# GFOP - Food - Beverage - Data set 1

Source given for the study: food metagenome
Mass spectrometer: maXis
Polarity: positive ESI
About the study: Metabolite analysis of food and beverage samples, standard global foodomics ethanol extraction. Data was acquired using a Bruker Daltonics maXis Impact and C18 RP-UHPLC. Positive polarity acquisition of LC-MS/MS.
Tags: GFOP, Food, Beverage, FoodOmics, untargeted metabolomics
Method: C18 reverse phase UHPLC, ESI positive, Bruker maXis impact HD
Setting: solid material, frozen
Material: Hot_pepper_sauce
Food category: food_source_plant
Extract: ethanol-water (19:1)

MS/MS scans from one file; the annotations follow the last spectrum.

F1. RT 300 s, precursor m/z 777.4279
- 85.0287:25% C4H5O2+
- 95.0856:17% C7H11+
- 107.0858:17% C8H11+
- 109.1010:30% C8H13+
- 111.0440:13% C6H7O2+
- 119.0858:16% C9H11+
- 121.1007:21% C9H13+
- 129.0547:72% C6H9O3+
- 133.1009:25% C10H13+
- 135.1175:23% C10H15+
- 145.1010:23% C11H13+
- 147.0653:62% C6H11O4+
- 147.1166:28% C11H15+
- 149.1326:32% C11H17+
- 153.0548:15% C8H9O3+
- 159.1167:24% C12H15+
- 161.1323:32% C12H17+
- 163.1483:18% C12H19+
- 173.1325:22% C13H17+
- 175.1481:37% C13H19+
- 185.1327:13% C14H17+
- 187.1482:22% C14H19+
- 189.1638:19% C14H21+
- 199.1477:18% C15H19+
- 201.1641:29% C15H21+
- 213.1642:27% C16H21+
- 215.1785:13% C16H23+
- 229.1952:17% C17H25+
- 239.0916:27% C12H15O5+
- 257.1022:17% C12H17O6+
- 269.2267:100% C20H29+
- 270.2297:22%
- 271.2420:35% C20H31+
- 275.1121:20% C12H19O7+
- 287.2371:51% C20H31O+
- 293.1237:23% C12H21O8+
F2. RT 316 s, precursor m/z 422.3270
- 95.0866:3%
- 104.1053:8%
- 113.0589:100% C6H9O2+
- 114.0626:5%
- 121.1014:6% C9H13+
- 133.1002:3%
- 141.0527:13%
- 142.0635:5%
- 143.0694:4% C7H11O3+
- 147.1191:3%
- 149.0259:3%
- 159.1185:4%
- 183.1035:4%
- 201.1389:4%
- 209.1185:6%
- 277.1793:12% C17H25O3+
- 345.2407:18% C22H33O3+
- 422.3289:40% C25H44NO4+ (precursor)
F3. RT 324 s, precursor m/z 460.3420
- 93.0711:4%
- 96.0801:5% C6H10N+
- 121.1004:3%
- 124.1120:100% C8H14N+
- 125.1167:9%
- 140.1059:5%
- 142.1225:47% C8H16NO+
- 143.1275:3%
- 189.1633:2%
- 238.1425:12%
- 239.1498:10%
- 442.3318:6% C28H44NO3+
- 443.3319:2%
- 460.3415:77% C28H46NO4+ (precursor)
F4. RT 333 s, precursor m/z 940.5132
- 83.0517:9%
- 85.0291:34% C4H5O2+
- 109.1017:15% C8H13+
- 111.0438:39% C6H7O2+
- 127.0376:12%
- 129.0544:87% C6H9O3+
- 135.1161:13% C10H15+
- 145.0494:23% C6H9O4+
- 147.0647:100% C6H11O4+
- 148.0692:12%
- 149.1310:17%
- 161.1326:15% C12H17+
- 163.0598:24% C6H11O5+
- 163.1486:14% C12H19+
- 171.0662:11%
- 177.1636:14% C13H21+
- 189.1623:8%
- 203.1806:10%
- 215.1790:19% C16H23+
- 237.0760:10% C12H13O5+
- 239.0904:55% C12H15O5+
- 255.0877:20% C15H13NO3+•
- 257.1016:23% C12H17O6+
- 257.2267:9% C19H29+
- 271.2420:65% C20H31+
- 272.2449:12%
- 273.0955:33% C12H17O7+
- 275.1134:34% C12H19O7+
- 293.1224:58% C12H21O8+
- 309.1184:28% C12H21O9+
- 399.2909:16% C26H39O3+
- 400.2959:8%
- 417.2988:17% C26H41O4+
- 418.3033:10%
- 472.2148:10%
- 481.2194:16%
F5. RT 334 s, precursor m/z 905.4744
- 85.0289:20% C4H5O2+
- 109.1020:14% C8H13+
- 111.0439:34% C6H7O2+
- 119.0854:9% C9H11+
- 121.1018:10% C9H13+
- 127.0386:11% C6H7O3+
- 129.0544:88% C6H9O3+
- 135.1169:12%
- 145.0492:22% C6H9O4+
- 147.0650:100% C6H11O4+
- 147.1167:11% C11H15+
- 148.0692:9%
- 149.1314:18%
- 153.0552:10% C8H9O3+
- 161.1331:19% C12H17+
- 163.1488:16% C12H19+
- 175.1473:9%
- 177.1645:9%
- 189.1630:11%
- 201.0739:9%
- 201.1634:15% C15H21+
- 215.1784:17% C16H23+
- 239.0920:48% C12H15O5+
- 255.0866:14% C12H15O6+
- 257.1029:28% C12H17O6+
- 269.2261:20%
- 271.2420:71% C20H31+
- 272.2445:17%
- 273.0971:21% C12H17O7+
- 275.1127:24% C12H19O7+
- 293.1228:46% C12H21O8+
- 309.1180:17% C12H21O9+
- 381.2782:20%
- 399.2910:25% C26H39O3+
- 417.3002:56% C26H41O4+
- 418.3047:18%
F6. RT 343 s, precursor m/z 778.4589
- 85.0290:22% C4H5O2+
- 107.0846:9% C8H11+
- 109.1007:18% C8H13+
- 111.0442:17% C6H7O2+
- 119.0854:11% C9H11+
- 121.1010:18% C9H13+
- 127.0379:10%
- 129.0545:81% C6H9O3+
- 133.1013:9% C10H13+
- 135.1171:13% C10H15+
- 147.0648:64% C6H11O4+
- 147.1179:16%
- 149.1331:32% C11H17+
- 153.0546:12% C8H9O3+
- 159.1151:9%
- 161.1328:21% C12H17+
- 163.0604:17% C6H11O5+
- 163.1480:24% C12H19+
- 175.1482:18% C13H19+
- 177.1622:19%
- 189.1638:9% C14H21+
- 201.0767:9%
- 201.1629:13% C15H21+
- 203.1799:10% C15H23+
- 215.1793:36% C16H23+
- 239.0905:32% C12H15O5+
- 257.1007:16% C12H17O6+
- 271.2419:100% C20H31+
- 272.2453:25%
- 275.1121:22% C12H19O7+
- 293.1234:34% C12H21O8+
- 391.1871:14%
- 399.2895:12% C26H39O3+
- 400.1937:17%
- 417.3008:13% C26H41O4+
- 507.2653:13% C20H43O14+
F7. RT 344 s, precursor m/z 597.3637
- 85.0284:29% C4H5O2+
- 95.0858:13% C7H11+
- 105.0704:7% C8H9+
- 107.0856:13% C8H11+
- 109.1015:22% C8H13+
- 111.0441:8% C6H7O2+
- 119.0853:14% C9H11+
- 121.1022:18%
- 123.1164:8% C9H15+
- 129.0547:33% C6H9O3+
- 133.1011:11% C10H13+
- 135.1175:17% C10H15+
- 145.1006:14% C11H13+
- 147.0647:22% C6H11O4+
- 147.1169:20% C11H15+
- 149.1323:35% C11H17+
- 159.1169:20% C12H15+
- 161.1326:25% C12H17+
- 163.1474:23% C12H19+
- 173.1339:12%
- 175.1479:21% C13H19+
- 177.1628:9% C13H21+
- 187.1485:10% C14H19+
- 189.1639:15% C14H21+
- 201.1638:16% C15H21+
- 213.1630:8% C16H21+
- 215.1799:25% C16H23+
- 229.1953:7% C17H25+
- 231.2112:9% C17H27+
- 269.2265:13% C20H29+
- 271.2421:100% C20H31+
- 272.2469:24%
- 289.2519:18% C20H33O+
- 399.2889:10% C26H39O3+
- 415.2823:8% C26H39O4+
- 417.3029:12%
F8. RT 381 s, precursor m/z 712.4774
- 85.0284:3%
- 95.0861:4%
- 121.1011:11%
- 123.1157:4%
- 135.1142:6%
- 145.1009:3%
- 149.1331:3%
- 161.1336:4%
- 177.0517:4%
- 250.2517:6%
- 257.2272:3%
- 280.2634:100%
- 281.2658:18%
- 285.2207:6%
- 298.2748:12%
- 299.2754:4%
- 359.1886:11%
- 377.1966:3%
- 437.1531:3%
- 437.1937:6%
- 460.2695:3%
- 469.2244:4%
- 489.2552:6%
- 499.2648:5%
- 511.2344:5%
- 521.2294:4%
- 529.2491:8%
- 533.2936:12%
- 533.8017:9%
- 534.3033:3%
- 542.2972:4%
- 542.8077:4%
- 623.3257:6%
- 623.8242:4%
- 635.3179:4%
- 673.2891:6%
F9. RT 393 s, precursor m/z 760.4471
- 81.0724:10%
- 85.0294:37%
- 107.0868:16%
- 109.1015:18% C8H13+
- 111.0448:16% C6H7O2+
- 121.1021:23% C9H13+
- 123.1148:11%
- 129.0539:100% C6H9O3+
- 135.1166:9% C10H15+
- 147.0650:80% C6H11O4+
- 147.1168:16% C11H15+
- 148.0670:8%
- 149.1313:25%
- 153.0552:10% C8H9O3+
- 159.1166:11% C12H15+
- 161.1302:13%
- 163.0606:31% C6H11O5+
- 163.1465:21%
- 164.0896:10%
- 171.0650:29% C8H11O4+
- 173.1279:9%
- 175.1490:13% C13H19+
- 177.1628:24% C13H21+
- 178.1713:8%
- 189.1641:17% C14H21+
- 199.1526:8%
- 201.0779:12% C12H11NO2+•
- 201.1642:13% C15H21+
- 213.0784:10%
- 215.1812:10%
- 239.0919:35% C12H15O5+
- 257.1028:15% C12H17O6+
- 258.1013:8%
- 271.2436:25%
- 275.1129:24% C12H19O7+
- 293.1237:27% C12H21O8+
F10. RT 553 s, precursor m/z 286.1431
- 112.0761:6% C6H10NO+ from *C(=O)N1CCCCC1
- 115.0523:20%
- 135.0450:58% C8H7O2+
- 138.0955:5%
- 143.0469:18%
- 159.0384:8%
- 171.0428:21%
- 201.0551:100% C12H9O3+ from *C(=O)C=CC=Cc1ccc2c(c1)OCO2
- 202.0573:15%
- 286.1451:23% C17H20NO3+ (precursor)
F11. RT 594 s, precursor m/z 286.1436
- 115.0533:16% C9H7+
- 116.0587:5%
- 135.0440:60% C8H7O2+
- 138.0924:7%
- 143.0485:24% C10H7O+
- 151.0994:5%
- 155.0610:3%
- 159.0437:4% C10H7O2+
- 171.0438:18% C11H7O2+
- 173.0578:9%
- 201.0549:100% C12H9O3+ from *C(=O)C=CC=Cc1ccc2c(c1)OCO2
- 202.0587:15%
- 233.9024:4%
- 284.2969:8%
- 286.1443:15% C17H20NO3+ (precursor)
F12. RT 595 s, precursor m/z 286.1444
- 112.0761:7% C6H10NO+ from *C(=O)N1CCCCC1
- 115.0536:20% C9H7+
- 115.9655:3%
- 117.9589:4%
- 133.9757:3%
- 135.0440:44% C8H7O2+
- 138.0922:4%
- 143.0481:23% C10H7O+
- 151.0990:6%
- 159.0412:5%
- 171.0458:19%
- 173.0571:10%
- 201.0540:100% C12H9O3+ from *C(=O)C=CC=Cc1ccc2c(c1)OCO2
- 202.0607:10%
- 212.8781:4%
- 228.8953:6%
- 238.8789:4%
- 256.8948:4%
- 284.2945:6%
- 286.1427:15% C17H20NO3+ (precursor)
F13. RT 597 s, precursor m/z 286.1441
- 112.0753:4% C6H10NO+ from *C(=O)N1CCCCC1
- 115.0558:23%
- 116.0597:5%
- 135.0437:49% C8H7O2+
- 143.0483:26% C10H7O+
- 159.0406:6%
- 171.0428:24%
- 173.0605:9% C11H9O2+ from *C=CC=Cc1ccc2c(c1)OCO2
- 201.0547:100% C12H9O3+ from *C(=O)C=CC=Cc1ccc2c(c1)OCO2
- 202.0594:17%
- 228.8961:9%
- 230.8910:4%
- 234.8952:4%
- 284.2978:5%
- 286.1447:13% C17H20NO3+ (precursor)
F14. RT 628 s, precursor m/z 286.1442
- 112.0740:4%
- 115.0532:17% C9H7+
- 115.9637:3%
- 135.0440:35% C8H7O2+
- 136.0497:5%
- 138.0926:5%
- 143.0499:18% C10H7O+
- 151.0978:8%
- 171.0446:18% C11H7O2+
- 173.0605:10% C11H9O2+ from *C=CC=Cc1ccc2c(c1)OCO2
- 201.0545:100% C12H9O3+ from *C(=O)C=CC=Cc1ccc2c(c1)OCO2
- 202.0585:13%
- 215.8914:3%
- 228.8928:5%
- 230.8709:3%
- 233.8998:4%
- 256.8899:4%
- 286.1434:13% C17H20NO3+ (precursor)
F15. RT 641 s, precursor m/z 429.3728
- 119.0886:2%
- 121.1008:2%
- 136.0900:3%
- 137.0953:6% C9H13O+
- 139.0770:2%
- 145.1009:2%
- 149.0962:10% C10H13O+
- 159.1183:3%
- 163.0815:2%
- 163.1117:9% C11H15O+
- 164.0821:14%
- 165.0909:100% C10H13O2+
- 166.0929:11%
- 167.0717:2%
- 173.0967:3%
- 175.1084:3%
- 177.0901:21% C11H13O2+
- 177.1250:3%
- 178.0946:6%
- 190.1012:3%
- 191.1063:16% C12H15O2+
- 192.1093:3%
- 201.1237:2%
- 203.1080:3%
- 205.1222:19% C13H17O2+
- 206.1235:3%
- 219.1373:8% C14H19O2+
- 233.1496:4%
- 429.3728:19% C29H49O2+ (precursor)
F16. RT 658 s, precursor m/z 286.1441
- 115.0538:10% C9H7+
- 115.9632:10%
- 116.9705:7%
- 117.9593:3%
- 133.9732:2%
- 135.0433:44% C8H7O2+
- 136.0462:2%
- 143.0495:15% C10H7O+
- 151.0962:4%
- 159.0450:4%
- 171.0451:14%
- 172.0437:3%
- 173.0571:8%
- 192.8739:4%
- 201.0543:100% C12H9O3+
- 202.0587:10%
- 210.8840:10%
- 215.8934:3%
- 220.8688:5%
- 221.8740:3%
- 222.8646:3%
- 228.8931:13%
- 230.8870:6%
- 233.8963:6%
- 235.8911:3%
- 238.8792:5%
- 240.8762:3%
- 246.9045:5%
- 253.9061:6%
- 256.8871:3%
- 258.8860:2%
- 284.2909:3%
- 286.1441:18% C17H20NO3+ (precursor)

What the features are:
F1 (777.4279): Ion C38H65O16+, likely [M+H]+ of C38H64O16; structure open.
F2 (422.3270): Composition C25H44NO4+; not identified further.
F3 (460.3420): Composition C28H46NO4+; not identified further.
F4 (940.5132): Composition C44H78NO20+; not identified further. Likely class: Prenol lipids.
F5 (905.4744): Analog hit: Capsianoside ii | C=CC(C)(CCC=C(C)CCC=C(C)CCC=C(C)COC1OC(C)C(O)C(OC2OC(COC3OC(C)C(O)C(O)C3O)C(O)C(O)C2O)C1O)OC1OC(CO)C(O)C(O)C1OC1OC(CO)C(O)C(O)C1O | [M+H-H2O]+ | delta -162.0528 | -C6H10O5. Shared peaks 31, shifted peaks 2. That gives C44H73O19+. The formula is firmer than the structure.
F6 (778.4589): Ion C38H68NO15+, likely [M+NH4]+ of C38H64O15; structure open. Likely class: Prenol lipids.
F7 (597.3637): Composition C32H53O10+; not identified further.
F8 (712.4774): No confident match or formula.
F9 (760.4471): Ion C38H66NO14+, likely [M+NH4]+ of C38H62O14; structure open. Likely class: Prenol lipids.
F10 (286.1431): Neutral formula C17H19NO3 ([M+H]+); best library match Piperine, SMILES O=C(C=CC=Cc1ccc2c(c1)OCO2)N1CCCCC1.
F11 (286.1436): Putatively Piperine (C17H19NO3, [M+H]+): C(=CC=CC(=O)N1CCCCC1)c1ccc2c(c1)OCO2
F12 (286.1444): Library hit: Piperine; C17H19NO3; [M+H]+; C1Oc2ccc(C=CC=CC(=O)N3CCCCC3)cc2O1. (Alkaloids and derivatives)
F13 (286.1441): [M+H]+ of Piperine (C17H19NO3); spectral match. C1Oc2ccc(C=CC=CC(=O)N3CCCCC3)cc2O1. Compound class: Alkaloids and derivatives.
F14 (286.1442): Piperine, C17H19NO3, [M+H]+, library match (level 2). SMILES O=C(C=CC=Cc1ccc2c(c1)OCO2)N1CCCCC1 Stereochemistry is not determined.
F15 (429.3728): Composition C29H49O2+; not identified further. Likely class: Prenol lipids.
Ranked candidates for C29H48O2 [M+H]+: Cc1c(C)c2c(c(C)c1O)CCC(C)(C=CCC(C)CCCC(C)CCCC(C)C)O2 (26%) | not listed (74%)
F16 (286.1441): Composition C17H20NO3+; not identified further. Likely class: Benzodioxoles.
